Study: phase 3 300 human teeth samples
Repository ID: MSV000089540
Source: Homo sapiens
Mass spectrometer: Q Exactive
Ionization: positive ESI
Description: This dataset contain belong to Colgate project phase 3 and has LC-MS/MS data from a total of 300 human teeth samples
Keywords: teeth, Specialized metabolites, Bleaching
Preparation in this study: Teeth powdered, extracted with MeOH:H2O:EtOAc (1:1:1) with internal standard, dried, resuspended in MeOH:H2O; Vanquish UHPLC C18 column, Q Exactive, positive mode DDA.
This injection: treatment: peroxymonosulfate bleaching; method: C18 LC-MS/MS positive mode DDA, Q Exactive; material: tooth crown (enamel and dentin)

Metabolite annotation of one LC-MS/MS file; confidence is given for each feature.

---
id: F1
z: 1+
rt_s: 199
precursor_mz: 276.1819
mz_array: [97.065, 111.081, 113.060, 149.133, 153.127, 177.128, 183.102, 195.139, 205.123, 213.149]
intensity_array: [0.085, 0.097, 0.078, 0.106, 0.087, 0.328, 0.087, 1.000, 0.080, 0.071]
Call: C13H26NO5+; most likely C13H22O5 as [M+NH4]+. No structure assigned.
Assigned peaks: 97.065: C6H9O+; 111.081: C7H11O+; 113.060: C6H9O2+; 149.133: C11H17+; 153.127: C10H17O+; 177.128: C12H17O+ (loss of CH9NO4); 183.102: C10H15O3+ (loss of C3H11NO2); 195.139: C12H19O2+ (loss of CH7NO3); 205.123: C13H17O2+ (loss of H9NO3); 213.149: C12H21O3+ (loss of CH5NO2)

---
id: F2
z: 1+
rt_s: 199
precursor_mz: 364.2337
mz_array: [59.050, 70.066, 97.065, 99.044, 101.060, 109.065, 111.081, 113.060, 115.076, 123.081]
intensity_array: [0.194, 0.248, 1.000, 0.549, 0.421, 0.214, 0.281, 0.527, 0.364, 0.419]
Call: Composition C17H34NO7+; not identified further.
Assigned peaks: 59.050: C3H7O+; 97.065: C6H9O+; 99.044: C5H7O2+; 101.060: C5H9O2+; 109.065: C7H9O+; 111.081: C7H11O+; 113.060: C6H9O2+; 115.076: C6H11O2+; 123.081: C8H11O+

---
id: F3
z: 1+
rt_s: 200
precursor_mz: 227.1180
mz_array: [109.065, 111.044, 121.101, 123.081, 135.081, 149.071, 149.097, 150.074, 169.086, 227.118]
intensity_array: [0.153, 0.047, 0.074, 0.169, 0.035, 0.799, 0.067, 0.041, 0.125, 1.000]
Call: Composition C14H15N2O+; not identified further.
Assigned peaks: 109.065: C7H9O+; 123.081: C8H11O+; 135.081: C9H11O+ (loss of C5H4N2); 149.071: C8H9N2O+ (loss of C6H6); 149.097: C10H13O+ (loss of C4H2N2); 227.118: precursor

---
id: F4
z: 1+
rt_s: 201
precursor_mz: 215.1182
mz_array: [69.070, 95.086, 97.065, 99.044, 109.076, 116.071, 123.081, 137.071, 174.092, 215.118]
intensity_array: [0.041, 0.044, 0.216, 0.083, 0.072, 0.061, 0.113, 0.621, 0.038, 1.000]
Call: Composition C13H15N2O+; not identified further.
Assigned peaks: 69.070: C5H9+; 95.086: C7H11+; 97.065: C6H9O+; 109.076: C6H9N2+; 123.081: C8H11O+ (loss of C5H4N2); 137.071: C7H9N2O+ (loss of C6H6); 174.092: C11H12NO+ (loss of C2H3N); 215.118: precursor

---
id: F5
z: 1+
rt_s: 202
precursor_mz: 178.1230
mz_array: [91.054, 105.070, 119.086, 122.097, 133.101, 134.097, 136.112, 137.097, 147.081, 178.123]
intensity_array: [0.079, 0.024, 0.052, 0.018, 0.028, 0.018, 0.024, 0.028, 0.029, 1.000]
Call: Composition C11H16NO+; not identified further.
Assigned peaks: 91.054: C7H7+ (loss of C4H9NO); 105.070: C8H9+ (loss of C3H7NO); 119.086: C9H11+ (loss of C2H5NO); 122.097: C8H12N+ (loss of C3H4O); 133.101: C10H13+ (loss of CH3NO); 134.097: C9H12N+ (loss of C2H4O); 136.112: C9H14N+ (loss of C2H2O); 137.097: C9H13O+ (loss of C2H3N); 147.081: C10H11O+ (loss of CH5N); 178.123: precursor
